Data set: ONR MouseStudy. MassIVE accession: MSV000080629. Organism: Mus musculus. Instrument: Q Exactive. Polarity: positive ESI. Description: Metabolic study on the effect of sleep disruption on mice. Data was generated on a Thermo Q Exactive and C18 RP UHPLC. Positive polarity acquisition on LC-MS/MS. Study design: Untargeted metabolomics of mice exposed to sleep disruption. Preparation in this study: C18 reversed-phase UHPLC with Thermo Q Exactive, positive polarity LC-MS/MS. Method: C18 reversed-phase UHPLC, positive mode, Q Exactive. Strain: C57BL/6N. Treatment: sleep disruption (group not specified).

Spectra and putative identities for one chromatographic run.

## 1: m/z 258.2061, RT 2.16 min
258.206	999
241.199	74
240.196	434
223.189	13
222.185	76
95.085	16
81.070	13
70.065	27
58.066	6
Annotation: Composition C14H28NO3+; not identified further.
Peak formulas, by exact mass: 70.065: C4H8N+; 222.185: C14H24NO+; 240.196: C14H26NO2+; 258.206: precursor

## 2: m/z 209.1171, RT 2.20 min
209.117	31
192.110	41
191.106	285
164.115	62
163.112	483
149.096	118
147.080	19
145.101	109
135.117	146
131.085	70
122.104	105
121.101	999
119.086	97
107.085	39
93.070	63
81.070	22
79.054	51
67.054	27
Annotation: Composition C12H17O3+; not identified further.
Peak formulas, by exact mass: 79.054: C6H7+; 93.070: C7H9+; 119.086: C9H11+; 131.085: C10H11+; 135.117: C10H15+; 145.101: C11H13+; 149.096: C10H13O+; 163.112: C11H15O+; 191.106: C12H15O2+; 209.117: precursor

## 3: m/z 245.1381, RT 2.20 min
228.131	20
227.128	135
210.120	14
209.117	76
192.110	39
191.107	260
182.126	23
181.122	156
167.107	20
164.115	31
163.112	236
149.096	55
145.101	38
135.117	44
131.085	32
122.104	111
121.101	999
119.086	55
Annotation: Likely formula C12H20O5 ([M+H]+, ion C12H21O5+).
Peak formulas, by exact mass: 119.086: C9H11+; 135.117: C10H15+; 149.096: C10H13O+; 163.112: C11H15O+; 181.122: C11H17O2+; 191.107: C12H15O2+; 209.117: C12H17O3+; 227.128: C12H19O4+

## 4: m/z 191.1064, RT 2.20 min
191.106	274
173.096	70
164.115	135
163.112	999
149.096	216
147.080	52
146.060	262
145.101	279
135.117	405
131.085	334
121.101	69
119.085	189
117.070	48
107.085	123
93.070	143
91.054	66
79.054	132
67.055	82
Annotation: Composition C12H15O2+; not identified further.
Peak formulas, by exact mass: 67.055: C5H7+; 79.054: C6H7+; 91.054: C7H7+; 93.070: C7H9+; 107.085: C8H11+; 117.070: C9H9+; 119.085: C9H11+; 131.085: C10H11+; 135.117: C10H15+; 145.101: C11H13+; 147.080: C10H11O+; 149.096: C10H13O+; 163.112: C11H15O+; 173.096: C12H13O+; 191.106: precursor

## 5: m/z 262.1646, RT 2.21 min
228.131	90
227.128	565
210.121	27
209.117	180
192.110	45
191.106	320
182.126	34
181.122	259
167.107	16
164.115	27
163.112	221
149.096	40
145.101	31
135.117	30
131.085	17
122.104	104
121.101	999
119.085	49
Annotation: Composition C12H24NO5+; not identified further.
Peak formulas, by exact mass: 119.085: C9H11+; 163.112: C11H15O+; 181.122: C11H17O2+; 191.106: C12H15O2+; 209.117: C12H17O3+; 227.128: C12H19O4+

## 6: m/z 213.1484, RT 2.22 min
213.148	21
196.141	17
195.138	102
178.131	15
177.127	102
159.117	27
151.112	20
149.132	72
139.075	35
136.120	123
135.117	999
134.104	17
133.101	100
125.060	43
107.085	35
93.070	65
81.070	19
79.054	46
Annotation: Composition C12H21O3+; not identified further.
Peak formulas, by exact mass: 79.054: C6H7+; 93.070: C7H9+; 125.060: C7H9O2+; 135.117: C10H15+; 149.132: C11H17+; 177.127: C12H17O+; 195.138: C12H19O2+; 213.148: precursor

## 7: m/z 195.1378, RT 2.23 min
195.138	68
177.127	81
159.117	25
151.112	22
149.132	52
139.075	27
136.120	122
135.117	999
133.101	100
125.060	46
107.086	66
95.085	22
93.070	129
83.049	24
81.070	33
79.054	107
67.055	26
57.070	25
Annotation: Composition C12H19O2+; not identified further.
Peak formulas, by exact mass: 79.054: C6H7+; 93.070: C7H9+; 107.086: C8H11+; 125.060: C7H9O2+; 135.117: C10H15+; 149.132: C11H17+; 177.127: C12H17O+; 195.138: precursor

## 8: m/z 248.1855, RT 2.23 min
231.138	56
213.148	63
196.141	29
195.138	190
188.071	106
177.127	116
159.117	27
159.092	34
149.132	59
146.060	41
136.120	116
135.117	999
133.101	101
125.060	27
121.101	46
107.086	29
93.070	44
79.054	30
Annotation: Likely formula C12H22O4 ([M+NH4]+, ion C12H26NO4+).
Peak formulas, by exact mass: 93.070: C7H9+; 135.117: C10H15+; 149.132: C11H17+; 177.127: C12H17O+; 195.138: C12H19O2+; 213.148: C12H21O3+

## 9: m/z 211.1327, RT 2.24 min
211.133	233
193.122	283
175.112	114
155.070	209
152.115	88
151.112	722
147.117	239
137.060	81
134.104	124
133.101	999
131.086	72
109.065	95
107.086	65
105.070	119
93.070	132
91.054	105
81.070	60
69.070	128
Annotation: [M+H]+ of Jasmonic acid (C12H18O3); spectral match. CCC=CCC1C(=O)CCC1CC(=O)O. Belongs to Fatty Acyls.
Peak formulas, by exact mass: 69.070: C5H9+ from *CC=CCC; 81.070: C6H9+; 91.054: C7H7+; 93.070: C7H9+; 105.070: C8H9+; 107.086: C8H11+; 109.065: C7H9O+; 131.086: C10H11+; 137.060: C8H9O2+; 147.117: C11H15+; 151.112: C10H15O+ from *C1CCC(=O)C1CC=CCC; 155.070: C8H11O3+ from *CC1C(=O)CCC1CC(=O)O; 175.112: C12H15O+; 193.122: C12H17O2+; 211.133: precursor

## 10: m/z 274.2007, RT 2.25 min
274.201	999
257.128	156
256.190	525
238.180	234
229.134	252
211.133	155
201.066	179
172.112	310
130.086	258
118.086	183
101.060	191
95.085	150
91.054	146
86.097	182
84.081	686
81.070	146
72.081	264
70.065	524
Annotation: Tentative composition C14H28NO4+.
Peak formulas, by exact mass: 70.065: C4H8N+; 72.081: C4H10N+; 81.070: C6H9+; 84.081: C5H10N+; 86.097: C5H12N+; 91.054: C7H7+; 95.085: C7H11+; 101.060: C5H9O2+; 118.086: C5H12NO2+; 130.086: C6H12NO2+; 172.112: C12H14N+; 211.133: C12H19O3+; 238.180: C14H24NO2+; 256.190: C14H26NO3+; 274.201: precursor

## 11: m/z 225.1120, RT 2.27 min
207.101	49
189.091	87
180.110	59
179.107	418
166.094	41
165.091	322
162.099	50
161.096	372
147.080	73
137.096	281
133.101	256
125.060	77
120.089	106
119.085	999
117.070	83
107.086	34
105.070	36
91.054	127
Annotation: Composition C12H17O4+; not identified further.
Peak formulas, by exact mass: 91.054: C7H7+; 117.070: C9H9+; 119.085: C9H11+; 125.060: C7H9O2+; 137.096: C9H13O+; 147.080: C10H11O+; 161.096: C11H13O+; 165.091: C10H13O2+; 179.107: C11H15O2+; 189.091: C12H13O2+; 207.101: C12H15O3+

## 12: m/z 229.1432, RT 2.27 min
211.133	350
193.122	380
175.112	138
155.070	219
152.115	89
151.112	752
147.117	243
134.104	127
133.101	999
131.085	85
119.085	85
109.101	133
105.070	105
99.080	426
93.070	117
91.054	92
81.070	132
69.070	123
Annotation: Likely formula C12H20O4 ([M+H]+, ion C12H21O4+).
Peak formulas, by exact mass: 69.070: C5H9+; 81.070: C6H9+; 91.054: C7H7+; 93.070: C7H9+; 99.080: C6H11O+; 105.070: C8H9+; 109.101: C8H13+; 119.085: C9H11+; 131.085: C10H11+; 147.117: C11H15+; 151.112: C10H15O+; 155.070: C8H11O3+; 175.112: C12H15O+; 193.122: C12H17O2+; 211.133: C12H19O3+

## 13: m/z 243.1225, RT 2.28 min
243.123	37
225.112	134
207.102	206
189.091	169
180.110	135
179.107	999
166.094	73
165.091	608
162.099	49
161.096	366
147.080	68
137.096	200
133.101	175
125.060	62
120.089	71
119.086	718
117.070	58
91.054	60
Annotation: Composition C12H19O5+; not identified further.
Peak formulas, by exact mass: 91.054: C7H7+; 117.070: C9H9+; 119.086: C9H11+; 125.060: C7H9O2+; 137.096: C9H13O+; 147.080: C10H11O+; 161.096: C11H13O+; 165.091: C10H13O2+; 179.107: C11H15O2+; 189.091: C12H13O2+; 207.102: C12H15O3+; 225.112: C12H17O4+; 243.123: precursor

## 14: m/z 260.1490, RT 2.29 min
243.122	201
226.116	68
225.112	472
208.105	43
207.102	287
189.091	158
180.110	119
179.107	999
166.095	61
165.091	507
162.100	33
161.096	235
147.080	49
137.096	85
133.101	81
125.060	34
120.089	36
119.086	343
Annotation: Likely formula C12H18O5 ([M+NH4]+, ion C12H22NO5+).
Peak formulas, by exact mass: 119.086: C9H11+; 137.096: C9H13O+; 147.080: C10H11O+; 161.096: C11H13O+; 165.091: C10H13O2+; 179.107: C11H15O2+; 189.091: C12H13O2+; 207.102: C12H15O3+; 225.112: C12H17O4+; 243.122: C12H19O5+

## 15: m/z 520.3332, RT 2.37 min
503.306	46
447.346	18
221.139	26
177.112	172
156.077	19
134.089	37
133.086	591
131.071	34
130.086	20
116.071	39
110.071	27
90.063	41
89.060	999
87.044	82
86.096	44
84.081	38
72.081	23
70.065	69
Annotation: Composition C22H50NO12+; not identified further. Class: Organooxygen compounds.
Peak formulas, by exact mass: 87.044: C4H7O2+; 89.060: C4H9O2+; 177.112: C8H17O4+; 503.306: C22H47O12+

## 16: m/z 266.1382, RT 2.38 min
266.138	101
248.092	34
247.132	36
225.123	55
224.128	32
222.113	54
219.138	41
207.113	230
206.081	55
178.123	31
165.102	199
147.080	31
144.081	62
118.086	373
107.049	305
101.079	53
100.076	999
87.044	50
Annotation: Composition C14H20NO4+; not identified further.
Peak formulas, by exact mass: 87.044: C4H7O2+; 100.076: C5H10NO+; 107.049: C7H7O+; 118.086: C5H12NO2+; 144.081: C10H10N+; 206.081: C11H12NO3+; 222.113: C12H16NO3+; 266.138: precursor

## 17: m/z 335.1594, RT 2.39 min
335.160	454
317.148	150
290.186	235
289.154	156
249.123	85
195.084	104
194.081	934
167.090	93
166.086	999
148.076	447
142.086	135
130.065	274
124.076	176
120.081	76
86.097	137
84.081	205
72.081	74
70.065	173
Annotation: Likely formula C17H22N2O5 ([M+H]+, ion C17H23N2O5+).
Peak formulas, by exact mass: 70.065: C4H8N+; 72.081: C4H10N+; 84.081: C5H10N+; 86.097: C5H12N+; 120.081: C8H10N+; 124.076: C7H10NO+; 130.065: C9H8N+; 142.086: C7H12NO2+; 148.076: C9H10NO+; 166.086: C9H12NO2+; 194.081: C10H12NO3+; 249.123: C13H17N2O3+; 289.154: C16H21N2O3+; 317.148: C17H21N2O4+; 335.160: precursor

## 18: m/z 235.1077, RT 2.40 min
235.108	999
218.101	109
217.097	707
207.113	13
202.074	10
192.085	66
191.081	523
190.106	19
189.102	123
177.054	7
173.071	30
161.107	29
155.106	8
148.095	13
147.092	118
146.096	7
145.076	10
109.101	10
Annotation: Composition C12H15N2O3+; not identified further.
Peak formulas, by exact mass: 147.092: C9H11N2+; 161.107: C10H13N2+; 173.071: C10H9N2O+; 189.102: C11H13N2O+; 191.081: C10H11N2O2+; 217.097: C12H13N2O2+; 235.108: precursor

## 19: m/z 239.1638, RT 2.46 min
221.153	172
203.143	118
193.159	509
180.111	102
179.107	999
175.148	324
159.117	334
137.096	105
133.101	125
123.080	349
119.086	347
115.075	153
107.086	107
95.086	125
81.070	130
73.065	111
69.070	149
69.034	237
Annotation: Likely formula C14H22O3 ([M+H]+, ion C14H23O3+).
Peak formulas, by exact mass: 69.034: C4H5O+; 69.070: C5H9+; 73.065: C4H9O+; 81.070: C6H9+; 95.086: C7H11+; 107.086: C8H11+; 115.075: C6H11O2+; 119.086: C9H11+; 123.080: C8H11O+; 137.096: C9H13O+; 159.117: C12H15+; 175.148: C13H19+; 179.107: C11H15O2+; 193.159: C13H21O+; 203.143: C14H19O+; 221.153: C14H21O2+

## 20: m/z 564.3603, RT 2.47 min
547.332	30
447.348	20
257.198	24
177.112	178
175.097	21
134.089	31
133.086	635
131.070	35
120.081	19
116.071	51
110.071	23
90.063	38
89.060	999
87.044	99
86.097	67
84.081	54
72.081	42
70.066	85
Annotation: Composition C24H54NO13+; not identified further. Class: Organooxygen compounds.
Peak formulas, by exact mass: 87.044: C4H7O2+; 89.060: C4H9O2+; 177.112: C8H17O4+

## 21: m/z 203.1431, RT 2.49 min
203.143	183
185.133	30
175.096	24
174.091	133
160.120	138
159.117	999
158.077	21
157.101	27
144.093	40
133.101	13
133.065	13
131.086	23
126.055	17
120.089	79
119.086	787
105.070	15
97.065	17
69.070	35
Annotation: Composition C14H19O+; not identified further.
Peak formulas, by exact mass: 119.086: C9H11+; 159.117: C12H15+; 203.143: precursor

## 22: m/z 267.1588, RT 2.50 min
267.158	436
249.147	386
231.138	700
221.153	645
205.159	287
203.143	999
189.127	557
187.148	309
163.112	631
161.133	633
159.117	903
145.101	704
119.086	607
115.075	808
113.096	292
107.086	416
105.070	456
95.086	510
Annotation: Level 4: C15H23O4+.
Peak formulas, by exact mass: 95.086: C7H11+; 105.070: C8H9+; 107.086: C8H11+; 113.096: C7H13O+; 115.075: C6H11O2+; 119.086: C9H11+; 145.101: C11H13+; 159.117: C12H15+; 161.133: C12H17+; 163.112: C11H15O+; 187.148: C14H19+; 189.127: C13H17O+; 203.143: C14H19O+; 205.159: C14H21O+; 221.153: C14H21O2+; 231.138: C15H19O2+; 249.147: C15H21O3+; 267.158: precursor

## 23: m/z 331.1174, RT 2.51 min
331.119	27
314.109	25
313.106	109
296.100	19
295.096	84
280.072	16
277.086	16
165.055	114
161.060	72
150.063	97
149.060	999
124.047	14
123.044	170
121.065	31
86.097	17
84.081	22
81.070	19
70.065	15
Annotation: Likely formula C18H18O6 ([M+H]+, ion C18H19O6+). Class: Furanoid lignans.
Chance of each structure for C18H18O6 [M+H]+: 3,4-bis[(3,4-dihydroxyphenyl)methyl]oxolan-2-one, O=C1OCC(Cc2ccc(O)c(O)c2)C1Cc1ccc(O)c(O)c1 0.13; O=C1OCC(Cc2cc(O)cc(O)c2)C1Cc1cc(O)cc(O)c1 (in silico) 0.06; something else 0.81
Peak formulas, by exact mass: 123.044: C7H7O2+; 149.060: C9H9O2+; 161.060: C10H9O2+; 165.055: C9H9O3+; 295.096: C18H15O4+; 313.106: C18H17O5+; 331.119: precursor

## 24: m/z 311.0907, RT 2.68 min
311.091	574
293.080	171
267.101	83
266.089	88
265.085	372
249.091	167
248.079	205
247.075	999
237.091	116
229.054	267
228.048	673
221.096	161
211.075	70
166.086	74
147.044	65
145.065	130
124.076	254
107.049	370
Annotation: Composition C18H15O5+; not identified further.
Peak formulas, by exact mass: 107.049: C7H7O+; 145.065: C10H9O+; 147.044: C9H7O2+; 211.075: C14H11O2+; 221.096: C16H13O+; 237.091: C16H13O2+; 247.075: C17H11O2+; 249.091: C17H13O2+; 265.085: C17H13O3+; 267.101: C17H15O3+; 293.080: C18H13O4+; 311.091: precursor

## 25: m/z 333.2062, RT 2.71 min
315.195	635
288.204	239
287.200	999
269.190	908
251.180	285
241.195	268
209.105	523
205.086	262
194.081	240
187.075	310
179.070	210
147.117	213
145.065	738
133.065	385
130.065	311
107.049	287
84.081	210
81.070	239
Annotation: The ion is best explained as C20H29O4+.
Peak formulas, by exact mass: 81.070: C6H9+; 107.049: C7H7O+; 133.065: C9H9O+; 145.065: C10H9O+; 147.117: C11H15+; 179.070: C10H11O3+; 187.075: C12H11O2+; 205.086: C12H13O3+; 241.195: C18H25+; 251.180: C19H23+; 269.190: C19H25O+; 287.200: C19H27O2+; 315.195: C20H27O3+

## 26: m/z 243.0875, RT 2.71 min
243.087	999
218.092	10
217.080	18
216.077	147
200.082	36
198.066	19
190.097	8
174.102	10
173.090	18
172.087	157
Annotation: Putatively lumichrome (C12H10N4O2, [M+H]+): Cc1cc2nc3nc(O)nc(O)c3nc2cc1C. Class: Organoheterocyclic compounds / Pteridines and derivatives.
Peak formulas, by exact mass: 172.087: C10H10N3+; 198.066: C11H8N3O+; 200.082: C11H10N3O+; 216.077: C11H10N3O2+; 243.087: precursor

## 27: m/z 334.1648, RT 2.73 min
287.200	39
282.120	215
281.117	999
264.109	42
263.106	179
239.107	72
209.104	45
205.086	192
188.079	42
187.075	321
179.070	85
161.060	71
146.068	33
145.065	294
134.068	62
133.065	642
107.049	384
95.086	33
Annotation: Likely formula C18H20O5 ([M+NH4]+, ion C18H24NO5+).
Peak formulas, by exact mass: 107.049: C7H7O+; 133.065: C9H9O+; 145.065: C10H9O+; 161.060: C10H9O2+; 179.070: C10H11O3+; 187.075: C12H11O2+; 205.086: C12H13O3+; 239.107: C16H15O2+; 263.106: C18H15O2+; 281.117: C18H17O3+

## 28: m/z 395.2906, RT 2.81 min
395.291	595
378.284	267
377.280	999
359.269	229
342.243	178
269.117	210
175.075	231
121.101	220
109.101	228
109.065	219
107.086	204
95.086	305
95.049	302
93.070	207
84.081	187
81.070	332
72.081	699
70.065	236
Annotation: Tentative composition C22H39N2O4+.
Peak formulas, by exact mass: 70.065: C4H8N+; 72.081: C4H10N+; 81.070: C6H9+; 84.081: C5H10N+; 93.070: C7H9+; 95.049: C6H7O+; 95.086: C7H11+; 107.086: C8H11+; 109.065: C7H9O+; 109.101: C8H13+; 175.075: C11H11O2+; 342.243: C22H32NO2+; 359.269: C22H35N2O2+; 377.280: C22H37N2O3+; 395.291: precursor

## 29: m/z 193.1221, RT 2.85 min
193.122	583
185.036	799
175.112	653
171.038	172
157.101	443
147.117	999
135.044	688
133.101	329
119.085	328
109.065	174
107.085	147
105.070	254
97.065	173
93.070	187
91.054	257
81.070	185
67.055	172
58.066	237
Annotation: Composition C12H17O2+; not identified further.
Peak formulas, by exact mass: 67.055: C5H7+; 81.070: C6H9+; 91.054: C7H7+; 93.070: C7H9+; 97.065: C6H9O+; 105.070: C8H9+; 107.085: C8H11+; 109.065: C7H9O+; 119.085: C9H11+; 135.044: C8H7O2+; 147.117: C11H15+; 157.101: C12H13+; 175.112: C12H15O+; 193.122: precursor
